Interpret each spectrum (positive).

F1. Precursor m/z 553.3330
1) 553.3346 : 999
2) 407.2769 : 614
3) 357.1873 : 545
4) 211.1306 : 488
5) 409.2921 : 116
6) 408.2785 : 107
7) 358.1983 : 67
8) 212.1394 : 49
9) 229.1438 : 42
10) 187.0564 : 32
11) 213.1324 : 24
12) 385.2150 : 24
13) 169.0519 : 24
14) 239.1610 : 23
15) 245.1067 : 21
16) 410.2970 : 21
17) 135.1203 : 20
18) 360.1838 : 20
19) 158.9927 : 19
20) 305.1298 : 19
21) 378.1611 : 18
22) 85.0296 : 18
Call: Ion C28H50NaO9+, likely [M+Na]+ of C28H50O9; structure open. Elutes at 335 s.
Candidates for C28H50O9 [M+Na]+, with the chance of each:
  CCCCCCC=CCC(CC(=O)OC(CCCCCCC)CC(=O)O)OC1OC(C)C(O)C(O)C1O 12%
  CCCCCCCC=CC(CC(=O)O)OC(=O)CC(CCCCCCC)OC1OC(C)C(O)C(O)C1O (in silico) 11%
  none of these 77%

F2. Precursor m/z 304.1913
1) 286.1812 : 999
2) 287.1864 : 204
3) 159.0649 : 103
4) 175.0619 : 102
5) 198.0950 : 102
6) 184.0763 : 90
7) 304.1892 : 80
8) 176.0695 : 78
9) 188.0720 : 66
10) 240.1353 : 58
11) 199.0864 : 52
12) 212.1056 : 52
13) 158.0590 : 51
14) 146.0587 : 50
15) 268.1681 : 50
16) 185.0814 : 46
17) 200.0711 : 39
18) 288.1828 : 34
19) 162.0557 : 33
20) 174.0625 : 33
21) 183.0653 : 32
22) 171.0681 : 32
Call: Fragments: 286.1812 C18H24NO2+, 176.0695 C10H10NO2+. Composition C18H26NO3+; not identified further. Elutes at 242 s.

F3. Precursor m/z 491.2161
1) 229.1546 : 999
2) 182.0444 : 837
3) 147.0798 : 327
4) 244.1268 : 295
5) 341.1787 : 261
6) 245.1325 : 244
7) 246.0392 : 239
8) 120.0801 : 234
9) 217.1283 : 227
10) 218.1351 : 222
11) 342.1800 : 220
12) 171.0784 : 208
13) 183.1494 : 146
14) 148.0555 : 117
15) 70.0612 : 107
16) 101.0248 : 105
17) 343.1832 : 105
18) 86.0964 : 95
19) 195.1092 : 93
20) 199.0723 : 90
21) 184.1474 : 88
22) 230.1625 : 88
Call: Main product ions: 229.1546 C11H21N2O3+, 182.0444 C8H8NO4+, 147.0798 C10H11O+. Ion C20H35N4O8S+, likely [M+H]+ of C20H34N4O8S; structure open. Elutes at 120 s.

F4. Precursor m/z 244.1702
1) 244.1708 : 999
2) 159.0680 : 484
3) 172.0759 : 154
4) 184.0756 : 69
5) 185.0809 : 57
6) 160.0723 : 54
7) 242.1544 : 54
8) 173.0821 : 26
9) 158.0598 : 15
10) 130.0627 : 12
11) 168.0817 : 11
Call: HHQ, CCCCCCCc1cc(=O)c2ccccc2[nH]1; C16H21NO, [M+H]+. No standard was run. Elutes at 238 s.
Candidates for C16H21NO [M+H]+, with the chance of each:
  HHQ, CCCCCCCc1cc(=O)c2ccccc2[nH]1 97%
  none of these 3%

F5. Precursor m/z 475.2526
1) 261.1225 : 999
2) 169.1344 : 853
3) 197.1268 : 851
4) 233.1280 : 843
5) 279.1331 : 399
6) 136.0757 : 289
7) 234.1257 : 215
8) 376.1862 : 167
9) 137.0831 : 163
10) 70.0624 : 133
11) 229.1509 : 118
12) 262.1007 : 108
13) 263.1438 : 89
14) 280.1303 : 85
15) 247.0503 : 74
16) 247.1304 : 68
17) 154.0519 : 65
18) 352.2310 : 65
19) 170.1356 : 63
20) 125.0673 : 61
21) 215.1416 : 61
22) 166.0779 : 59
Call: Peaks explained: 261.1225 C14H17N2O3+, 197.1268 C10H17N2O2+, 169.1344 C9H17N2O+. Ion C24H35N4O6+, likely [M+H]+ of C24H34N4O6; structure open. Class: Polypeptides. Elutes at 139 s.
Candidates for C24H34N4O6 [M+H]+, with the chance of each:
  CC(C)C(N)C(=O)N1CCCC1C(=O)NC(Cc1ccc(O)cc1)C(=O)N1CCCC1C(=O)O (in silico) 19%
  none of these 81%

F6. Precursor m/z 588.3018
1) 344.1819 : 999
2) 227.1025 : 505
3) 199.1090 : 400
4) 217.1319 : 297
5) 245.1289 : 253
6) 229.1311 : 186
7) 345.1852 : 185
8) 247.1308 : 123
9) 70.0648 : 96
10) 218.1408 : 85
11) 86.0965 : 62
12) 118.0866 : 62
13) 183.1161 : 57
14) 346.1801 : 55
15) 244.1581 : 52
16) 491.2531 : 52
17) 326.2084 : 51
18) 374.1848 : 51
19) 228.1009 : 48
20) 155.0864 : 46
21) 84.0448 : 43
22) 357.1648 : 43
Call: Peaks explained: 245.1289 C14H17N2O2+, 227.1025 C10H15N2O4+, 199.1090 C9H15N2O3+, 118.0866 C5H12NO2+, 86.0965 C5H12N+, 70.0648 C4H8N+. Ion C29H42N5O8+, likely [M+H]+ of C29H41N5O8; structure open. Elutes at 163 s.
Candidates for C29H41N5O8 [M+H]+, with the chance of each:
  CC(C)C(NC(=O)C(CCC(=O)O)NC(=O)C1CCCN1C(=O)C(Cc1ccccc1)NC(=O)C1CCCN1)C(=O)O (in silico) 18%
  CC(C)C(NC(=O)C(CCC(=O)O)NC(=O)C1CCCN1C(=O)C1CCCN1C(=O)C(N)Cc1ccccc1)C(=O)O (in silico) 3%
  none of these 79%

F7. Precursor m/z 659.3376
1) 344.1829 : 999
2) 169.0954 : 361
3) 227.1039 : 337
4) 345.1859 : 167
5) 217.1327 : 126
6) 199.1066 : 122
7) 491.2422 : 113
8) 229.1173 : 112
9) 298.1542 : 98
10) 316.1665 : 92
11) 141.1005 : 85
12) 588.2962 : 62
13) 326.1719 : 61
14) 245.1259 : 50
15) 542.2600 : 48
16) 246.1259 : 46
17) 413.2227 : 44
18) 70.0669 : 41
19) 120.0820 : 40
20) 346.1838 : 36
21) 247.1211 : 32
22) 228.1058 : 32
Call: Fragment formulas: 542.2600 C27H36N5O7+, 217.1327 C13H17N2O+, 199.1066 C9H15N2O3+. Ion C32H47N6O9+, likely [M+H]+ of C32H46N6O9; structure open. Elutes at 163 s.
Candidates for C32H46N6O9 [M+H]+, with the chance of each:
  CC(N)C(=O)N1CCCC1C(=O)NC(Cc1ccccc1)C(=O)N1CCCC1C(=O)NC(CCC(=O)O)C(=O)NC(C(=O)O)C(C)C (in silico) 23%
  none of these 77%

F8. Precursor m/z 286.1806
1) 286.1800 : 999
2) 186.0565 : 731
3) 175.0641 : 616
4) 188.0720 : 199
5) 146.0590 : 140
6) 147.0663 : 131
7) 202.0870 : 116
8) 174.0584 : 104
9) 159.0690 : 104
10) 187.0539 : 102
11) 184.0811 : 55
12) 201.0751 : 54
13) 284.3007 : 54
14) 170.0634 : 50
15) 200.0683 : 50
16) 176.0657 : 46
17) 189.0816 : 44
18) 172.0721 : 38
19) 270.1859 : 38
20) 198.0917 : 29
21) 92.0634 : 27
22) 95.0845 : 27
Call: Fragments: 188.0720 C11H10NO2+, 186.0565 C11H8NO2+. Ion C18H24NO2+, likely [M+H]+ of C18H23NO2; structure open. Elutes at 392 s.
Candidates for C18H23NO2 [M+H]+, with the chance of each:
  1-hydroxy-2-(non-1-en-1-yl)quinolin-4-one, CCCCCCCC=Cc1cc(=O)c2ccccc2n1O 30%
  CCCCCCCC=Cc1[nH]c2ccccc2c(=O)c1O (in silico) 12%
  none of these 58%

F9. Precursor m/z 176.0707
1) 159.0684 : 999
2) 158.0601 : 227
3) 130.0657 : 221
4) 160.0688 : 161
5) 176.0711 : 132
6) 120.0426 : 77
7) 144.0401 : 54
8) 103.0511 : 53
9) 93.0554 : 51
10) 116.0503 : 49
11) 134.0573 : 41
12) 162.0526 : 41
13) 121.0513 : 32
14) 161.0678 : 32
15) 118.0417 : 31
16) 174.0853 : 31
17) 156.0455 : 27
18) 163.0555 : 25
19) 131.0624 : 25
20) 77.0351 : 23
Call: Assigned ions: 158.0601 C10H8NO+, 130.0657 C9H8N+, 120.0426 C7H6NO+, 116.0503 C8H6N+. Ion C10H10NO2+, likely [M+H]+ of C10H9NO2; structure open. Elutes at 139 s.
Candidates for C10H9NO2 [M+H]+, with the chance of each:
  1-hydroxy-2-methylquinolin-4-one, Cc1cc(=O)c2ccccc2n1O 46%
  none of these 54%

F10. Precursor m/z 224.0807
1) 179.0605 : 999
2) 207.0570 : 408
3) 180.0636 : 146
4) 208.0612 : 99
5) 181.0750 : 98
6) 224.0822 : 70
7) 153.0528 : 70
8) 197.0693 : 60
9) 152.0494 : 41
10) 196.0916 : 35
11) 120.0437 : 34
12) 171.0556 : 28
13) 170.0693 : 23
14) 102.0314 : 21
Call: Fragment formulas: 207.0570 C13H7N2O+, 197.0693 C12H9N2O+, 181.0750 C12H9N2+, 179.0605 C12H7N2+, 152.0494 C11H6N+. phenazine-1-carboxamide, NC(=O)c1cccc2nc3ccccc3nc12; C13H9N3O, [M+H]+. No standard was run. Elutes at 186 s.
Candidates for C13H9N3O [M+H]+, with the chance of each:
  phenazine-1-carboxamide, NC(=O)c1cccc2nc3ccccc3nc12 95%
  none of these 5%

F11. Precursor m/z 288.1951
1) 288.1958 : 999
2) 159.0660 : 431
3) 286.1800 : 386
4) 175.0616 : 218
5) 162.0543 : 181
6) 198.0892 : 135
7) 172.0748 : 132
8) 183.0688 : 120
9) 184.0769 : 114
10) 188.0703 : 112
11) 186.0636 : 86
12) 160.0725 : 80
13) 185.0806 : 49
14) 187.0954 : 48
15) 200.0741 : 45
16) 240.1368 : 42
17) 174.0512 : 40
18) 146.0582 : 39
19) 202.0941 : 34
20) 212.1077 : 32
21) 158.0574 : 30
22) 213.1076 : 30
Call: Fragments: 188.0703 C11H10NO2+, 172.0748 C11H10NO+, 162.0543 C9H8NO2+. Composition C18H26NO2+; not identified further. Elutes at 246 s.

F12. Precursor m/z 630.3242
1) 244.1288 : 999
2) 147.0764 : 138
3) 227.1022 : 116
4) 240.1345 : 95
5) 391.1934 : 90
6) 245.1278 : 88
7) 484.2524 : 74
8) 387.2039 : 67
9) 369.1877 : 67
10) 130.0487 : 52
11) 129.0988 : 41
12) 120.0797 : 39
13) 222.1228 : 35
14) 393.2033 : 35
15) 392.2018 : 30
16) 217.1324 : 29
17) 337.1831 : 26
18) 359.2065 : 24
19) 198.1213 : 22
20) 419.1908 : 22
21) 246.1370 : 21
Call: Fragments: 240.1345 C11H18N3O3+, 147.0764 C5H11N2O3+. Ion C30H44N7O8+, likely [M+H]+ of C30H43N7O8; structure open. Class: Polypeptides. Elutes at 135 s.
Candidates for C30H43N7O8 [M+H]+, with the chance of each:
  NCCCCC(NC(=O)C1CCC(=O)N1)C(=O)NC(Cc1ccccc1)C(=O)N1CCCC1C(=O)NC(CCC(N)=O)C(=O)O (in silico) 23%
  none of these 77%

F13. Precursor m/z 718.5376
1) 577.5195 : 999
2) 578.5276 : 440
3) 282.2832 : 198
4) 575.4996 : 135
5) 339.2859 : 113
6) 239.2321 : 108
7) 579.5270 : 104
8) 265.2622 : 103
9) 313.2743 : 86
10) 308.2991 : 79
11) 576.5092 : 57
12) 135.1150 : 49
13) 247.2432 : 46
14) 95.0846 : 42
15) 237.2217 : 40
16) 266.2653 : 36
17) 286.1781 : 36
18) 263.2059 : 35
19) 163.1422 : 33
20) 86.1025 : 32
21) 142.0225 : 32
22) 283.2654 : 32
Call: Peaks explained: 578.5276 C33H73NO4P+, 577.5195 C37H69O4+, 339.2859 C21H39O3+. Ion C39H77NO8P+, likely [M+H]+ of C39H76NO8P; structure open. Elutes at 418 s.

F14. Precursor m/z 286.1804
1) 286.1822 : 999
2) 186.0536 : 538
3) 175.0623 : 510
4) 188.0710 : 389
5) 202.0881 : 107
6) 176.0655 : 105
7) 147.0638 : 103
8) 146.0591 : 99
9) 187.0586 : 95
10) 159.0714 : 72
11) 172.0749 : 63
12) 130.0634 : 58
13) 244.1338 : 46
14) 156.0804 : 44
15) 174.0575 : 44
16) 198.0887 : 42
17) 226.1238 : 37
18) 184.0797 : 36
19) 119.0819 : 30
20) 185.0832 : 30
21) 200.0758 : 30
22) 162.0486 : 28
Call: Assigned ions: 202.0881 C12H12NO2+, 188.0710 C11H10NO2+, 186.0536 C11H8NO2+. Ion C18H24NO2+, likely [M+H]+ of C18H23NO2; structure open. Class: Quinolines and derivatives. Elutes at 342 s.
Candidates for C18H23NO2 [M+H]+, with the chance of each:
  1-hydroxy-2-(non-1-en-1-yl)quinolin-4-one, CCCCCCCC=Cc1cc(=O)c2ccccc2n1O 30%
  CCCCCCCC=Cc1[nH]c2ccccc2c(=O)c1O (in silico) 12%
  none of these 58%

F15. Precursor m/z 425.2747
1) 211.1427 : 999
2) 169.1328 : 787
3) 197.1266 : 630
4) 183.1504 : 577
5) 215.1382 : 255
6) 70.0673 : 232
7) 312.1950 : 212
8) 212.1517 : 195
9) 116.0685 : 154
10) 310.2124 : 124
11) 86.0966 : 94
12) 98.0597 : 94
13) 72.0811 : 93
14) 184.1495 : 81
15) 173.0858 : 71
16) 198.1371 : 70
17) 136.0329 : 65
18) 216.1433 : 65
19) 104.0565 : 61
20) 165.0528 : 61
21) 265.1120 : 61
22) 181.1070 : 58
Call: Fragment formulas: 310.2124 C16H28N3O3+, 215.1382 C10H19N2O3+, 211.1427 C11H19N2O2+, 183.1504 C10H19N2O+, 169.1328 C9H17N2O+, 86.0966 C5H12N+. Ion C21H37N4O5+, likely [M+H]+ of C21H36N4O5; structure open. Elutes at 148 s.
Candidates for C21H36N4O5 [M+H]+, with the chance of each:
  CC(C)CC(N)C(=O)N1CCCC1C(=O)NC(C(=O)N1CCCC1C(=O)O)C(C)C (in silico) 14%
  CCC(C)C(N)C(=O)N1CCCC1C(=O)NC(C(=O)N1CCCC1C(=O)O)C(C)C (in silico) 4%
  none of these 82%

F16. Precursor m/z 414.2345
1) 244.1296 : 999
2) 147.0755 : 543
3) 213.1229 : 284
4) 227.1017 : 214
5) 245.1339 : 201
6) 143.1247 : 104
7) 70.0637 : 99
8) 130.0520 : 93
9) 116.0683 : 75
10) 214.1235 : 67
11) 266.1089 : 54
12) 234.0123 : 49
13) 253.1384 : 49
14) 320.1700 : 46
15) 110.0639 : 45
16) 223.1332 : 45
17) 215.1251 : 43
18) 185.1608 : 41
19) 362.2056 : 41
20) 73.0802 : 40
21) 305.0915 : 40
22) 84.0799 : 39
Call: Fragments: 244.1296 C10H18N3O4+, 147.0755 C5H11N2O3+. Ion C18H32N5O6+, likely [M+H]+ of C18H31N5O6; structure open. Class: Polypeptides. Elutes at 114 s.
Candidates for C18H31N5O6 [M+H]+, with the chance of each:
  CCC(C)C(NC(=O)CN)C(=O)N1CCCC1C(=O)NC(CCC(N)=O)C(=O)O (in silico) 11%
  CC(C)CC(NC(=O)CN)C(=O)N1CCCC1C(=O)NC(CCC(N)=O)C(=O)O (in silico) 10%
  none of these 79%

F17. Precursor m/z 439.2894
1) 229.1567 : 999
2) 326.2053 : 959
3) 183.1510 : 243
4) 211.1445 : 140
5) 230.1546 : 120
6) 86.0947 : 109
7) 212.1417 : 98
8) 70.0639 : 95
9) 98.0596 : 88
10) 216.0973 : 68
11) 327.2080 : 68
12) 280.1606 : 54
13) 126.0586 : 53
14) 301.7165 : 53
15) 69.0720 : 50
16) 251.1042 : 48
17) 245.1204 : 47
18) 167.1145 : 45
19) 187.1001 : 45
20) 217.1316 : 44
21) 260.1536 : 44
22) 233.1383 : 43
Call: Peaks explained: 326.2053 C16H28N3O4+, 230.1546 C15H20NO+, 211.1445 C11H19N2O2+, 183.1510 C10H19N2O+, 86.0947 C5H12N+, 70.0639 C4H8N+. Ion C22H39N4O5+, likely [M+H]+ of C22H38N4O5; structure open. Elutes at 173 s.
Candidates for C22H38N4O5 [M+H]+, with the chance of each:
  CC(C)CC(N)C(=O)N1CCCC1C(=O)N1CCCC1C(=O)NC(CC(C)C)C(=O)O 13%
  CCC(C)C(N)C(=O)N1CCCC1C(=O)N1CCCC1C(=O)NC(CC(C)C)C(=O)O (in silico) 6%
  CCC(C)C(N)C(=O)N1CCCC1C(=O)N1CCCC1C(=O)NC(C(=O)O)C(C)CC (in silico) 5%
  CCC(C)C(NC(=O)C1CCCN1C(=O)C1CCCN1C(=O)C(N)CC(C)C)C(=O)O (in silico) 4%
  none of these 72%

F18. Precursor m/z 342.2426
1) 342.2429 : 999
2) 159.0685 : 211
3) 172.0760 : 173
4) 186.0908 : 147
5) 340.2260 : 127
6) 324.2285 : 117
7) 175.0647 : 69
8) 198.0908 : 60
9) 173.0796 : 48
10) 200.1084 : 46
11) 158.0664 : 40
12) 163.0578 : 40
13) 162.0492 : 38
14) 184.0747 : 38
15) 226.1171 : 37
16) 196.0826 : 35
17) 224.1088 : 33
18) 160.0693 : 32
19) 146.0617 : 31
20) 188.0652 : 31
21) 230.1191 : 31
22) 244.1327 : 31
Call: Peaks explained: 186.0908 C12H12NO+, 172.0760 C11H10NO+. Composition C22H32NO2+; not identified further. Elutes at 329 s.

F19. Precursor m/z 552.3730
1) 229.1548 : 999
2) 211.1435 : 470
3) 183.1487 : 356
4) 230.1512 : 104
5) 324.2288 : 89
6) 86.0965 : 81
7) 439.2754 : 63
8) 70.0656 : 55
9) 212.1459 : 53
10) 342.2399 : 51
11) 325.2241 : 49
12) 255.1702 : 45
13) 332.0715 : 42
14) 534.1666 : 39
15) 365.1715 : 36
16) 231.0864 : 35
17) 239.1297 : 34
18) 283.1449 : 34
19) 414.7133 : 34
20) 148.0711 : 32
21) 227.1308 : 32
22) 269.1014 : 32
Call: Main product ions: 229.1548 C11H21N2O3+, 211.1435 C11H19N2O2+. Ion C28H50N5O6+, likely [M+H]+ of C28H49N5O6; structure open. Elutes at 184 s.
Candidates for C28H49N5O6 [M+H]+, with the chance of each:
  CC(C)CC(N)C(=O)N1CCCC1C(=O)NC(CC(C)C)C(=O)N1CCCC1C(=O)NC(CC(C)C)C(=O)O 33%
  CCC(C)C(N)C(=O)N1CCCC1C(=O)NC(C(=O)N1CCCC1C(=O)NC(C(=O)O)C(C)CC)C(C)CC (in silico) 10%
  none of these 57%

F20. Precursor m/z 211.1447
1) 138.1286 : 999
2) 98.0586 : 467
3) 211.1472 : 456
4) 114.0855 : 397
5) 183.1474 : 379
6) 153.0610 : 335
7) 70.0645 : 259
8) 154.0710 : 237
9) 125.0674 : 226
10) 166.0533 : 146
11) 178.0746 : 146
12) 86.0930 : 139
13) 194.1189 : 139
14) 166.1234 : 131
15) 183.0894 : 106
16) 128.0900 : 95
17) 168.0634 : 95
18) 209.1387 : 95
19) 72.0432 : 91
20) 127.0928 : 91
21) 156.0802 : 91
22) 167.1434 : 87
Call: Peaks explained: 138.1286 C9H16N+, 98.0586 C5H8NO+. [M+H]+ of C11H18N2O2: Cyclo(proline-leucine), CC(C)CC1NC(=O)C2CCCN2C1=O, or an isomer much like it. Elutes at 141 s.
Candidates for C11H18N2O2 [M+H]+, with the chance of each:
  Cyclo(proline-leucine), CC(C)CC1NC(=O)C2CCCN2C1=O 39%
  none of these 61%

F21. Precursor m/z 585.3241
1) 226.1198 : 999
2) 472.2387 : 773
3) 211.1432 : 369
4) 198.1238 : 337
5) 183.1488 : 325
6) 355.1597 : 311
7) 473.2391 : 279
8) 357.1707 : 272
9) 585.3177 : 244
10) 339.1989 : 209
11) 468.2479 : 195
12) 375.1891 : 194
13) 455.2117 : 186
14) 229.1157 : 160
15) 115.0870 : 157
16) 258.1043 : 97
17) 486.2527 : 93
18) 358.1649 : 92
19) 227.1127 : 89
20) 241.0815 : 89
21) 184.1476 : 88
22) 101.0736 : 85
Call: Fragments: 226.1198 C10H16N3O3+, 211.1432 C11H19N2O2+. Ion C26H45N6O9+, likely [M+H]+ of C26H44N6O9; structure open. Elutes at 137 s.
Candidates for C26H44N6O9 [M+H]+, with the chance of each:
  CC(C)CC(N)C(=O)N1CCCC1C(=O)NC(CCC(N)=O)C(=O)NC(CCC(=O)O)C(=O)NC(C(=O)O)C(C)C (in silico) 11%
  CCC(C)C(N)C(=O)N1CCCC1C(=O)NC(CCC(N)=O)C(=O)NC(CCC(=O)O)C(=O)NC(C(=O)O)C(C)C (in silico) 6%
  none of these 83%

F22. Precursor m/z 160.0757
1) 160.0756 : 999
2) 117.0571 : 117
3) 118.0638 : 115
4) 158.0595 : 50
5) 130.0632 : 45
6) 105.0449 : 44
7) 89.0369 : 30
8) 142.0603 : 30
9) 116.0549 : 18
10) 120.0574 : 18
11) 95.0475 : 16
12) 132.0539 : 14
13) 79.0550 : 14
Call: Main product ions: 130.0632 C9H8N+, 118.0638 C8H8N+, 89.0369 C7H5+. Ion C10H10NO+, likely [M+H]+ of C10H9NO; structure open. Elutes at 126 s.
Candidates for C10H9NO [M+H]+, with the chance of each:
  Hydroxymethylquinoline, Cc1cc(O)c2ccccc2n1 29%
  none of these 71%

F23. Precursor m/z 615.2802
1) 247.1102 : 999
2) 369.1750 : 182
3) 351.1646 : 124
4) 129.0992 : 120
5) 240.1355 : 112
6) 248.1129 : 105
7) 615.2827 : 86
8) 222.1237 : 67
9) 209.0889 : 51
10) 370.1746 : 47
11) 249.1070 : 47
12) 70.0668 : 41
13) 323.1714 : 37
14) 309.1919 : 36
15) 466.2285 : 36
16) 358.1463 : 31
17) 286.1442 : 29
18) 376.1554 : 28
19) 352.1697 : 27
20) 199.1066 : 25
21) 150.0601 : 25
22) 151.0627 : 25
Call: Fragment formulas: 222.1237 C11H16N3O2+, 209.0889 C5H13N4O5+, 70.0668 C4H8N+. Ion C26H43N6O9S+, likely [M+H]+ of C26H42N6O9S; structure open. Class: Polypeptides. Elutes at 120 s.
Candidates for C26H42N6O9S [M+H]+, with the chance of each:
  CSCCC(NC(=O)C1CCCN1C(=O)C(CCC(=O)O)NC(=O)C(CCCCN)NC(=O)C1CCC(=O)N1)C(=O)O (in silico) 20%
  none of these 80%

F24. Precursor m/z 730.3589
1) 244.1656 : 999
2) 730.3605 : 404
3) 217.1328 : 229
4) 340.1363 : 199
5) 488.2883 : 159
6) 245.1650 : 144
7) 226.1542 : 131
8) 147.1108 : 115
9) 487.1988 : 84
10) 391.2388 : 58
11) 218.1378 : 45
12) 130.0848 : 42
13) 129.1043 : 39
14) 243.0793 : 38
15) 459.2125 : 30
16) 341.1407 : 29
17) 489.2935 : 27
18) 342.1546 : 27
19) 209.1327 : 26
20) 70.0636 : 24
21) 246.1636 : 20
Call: Peaks explained: 245.1650 C15H21N2O+, 244.1656 C11H22N3O3+, 217.1328 C13H17N2O+. Ion C35H52N7O8S+, likely [M+H]+ of C35H51N7O8S; structure open. Elutes at 160 s.
Candidates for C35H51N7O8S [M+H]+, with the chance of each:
  CSCCC(NC(=O)C1CCC(=O)N1)C(=O)N1CCCC1C(=O)NC(Cc1ccccc1)C(=O)N1CCCC1C(=O)NC(CCCCN)C(=O)O (in silico) 23%
  none of these 77%

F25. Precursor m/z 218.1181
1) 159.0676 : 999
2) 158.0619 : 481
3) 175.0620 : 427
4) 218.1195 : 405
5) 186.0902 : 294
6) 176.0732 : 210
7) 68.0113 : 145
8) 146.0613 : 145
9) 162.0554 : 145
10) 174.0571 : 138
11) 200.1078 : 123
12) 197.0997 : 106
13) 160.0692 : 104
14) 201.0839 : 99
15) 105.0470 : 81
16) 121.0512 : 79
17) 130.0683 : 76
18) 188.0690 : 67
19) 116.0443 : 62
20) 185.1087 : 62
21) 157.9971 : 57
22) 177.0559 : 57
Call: Peaks explained: 186.0902 C12H12NO+, 158.0619 C10H8NO+. Ion C13H16NO2+, likely [M+H]+ of C13H15NO2; structure open. Elutes at 183 s.
Candidates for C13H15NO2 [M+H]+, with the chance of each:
  2-butyl-1-hydroxyquinolin-4-one, CCCCc1cc(=O)c2ccccc2n1O 15%
  CC(C)Cc1cc(=O)c2ccccc2n1O (in silico) 6%
  none of these 79%

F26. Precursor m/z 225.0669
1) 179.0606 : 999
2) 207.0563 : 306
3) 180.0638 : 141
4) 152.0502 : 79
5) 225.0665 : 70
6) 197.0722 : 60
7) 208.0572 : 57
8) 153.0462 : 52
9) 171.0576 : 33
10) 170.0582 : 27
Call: Assigned ions: 207.0563 C13H7N2O+, 197.0722 C12H9N2O+, 179.0606 C12H7N2+, 152.0502 C11H6N+. phenazine-1-carboxylic acid, O=C(O)c1cccc2nc3ccccc3nc12; C13H8N2O2, [M+H]+. No standard was run. Elutes at 204 s.
Candidates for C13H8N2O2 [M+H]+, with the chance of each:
  phenazine-1-carboxylic acid, O=C(O)c1cccc2nc3ccccc3nc12 96%
  none of these 4%

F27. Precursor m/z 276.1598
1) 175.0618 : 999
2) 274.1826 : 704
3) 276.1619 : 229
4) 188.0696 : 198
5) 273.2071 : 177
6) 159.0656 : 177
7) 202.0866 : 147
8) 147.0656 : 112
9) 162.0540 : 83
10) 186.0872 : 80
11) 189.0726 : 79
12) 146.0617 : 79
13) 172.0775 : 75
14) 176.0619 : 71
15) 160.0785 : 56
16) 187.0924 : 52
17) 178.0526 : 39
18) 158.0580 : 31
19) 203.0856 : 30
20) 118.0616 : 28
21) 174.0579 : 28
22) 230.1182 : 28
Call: Fragment formulas: 202.0866 C12H12NO2+, 188.0696 C11H10NO2+, 162.0540 C9H8NO2+, 146.0617 C9H8NO+. Composition C16H22NO3+; not identified further. Elutes at 259 s.
Candidates, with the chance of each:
  1-hydroxy-2-(7-hydroxyheptyl)quinolin-1-ium-4-ol, OCCCCCCCc1cc(O)c2ccccc2[n+]1O as [M+H]+ 30%
  2-heptyl-1,3-dihydroxyquinolin-4-one, CCCCCCCc1c(O)c(=O)c2ccccc2n1O as [M+H]+ 12%
  3-hydroxy-2-(7-hydroxyheptyl)-1H-quinolin-4-one, OCCCCCCCc1nc2ccccc2c(O)c1O as [M+H]+ (in silico) 6%
  none of these 52%

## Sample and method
Source: Pseudomonas aeruginosa
MS platform: microTOF LC
Extract: ethyl acetate/methanol
Strain: PA14
Genotype: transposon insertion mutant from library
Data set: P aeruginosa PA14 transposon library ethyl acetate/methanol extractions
Tags: proteomics
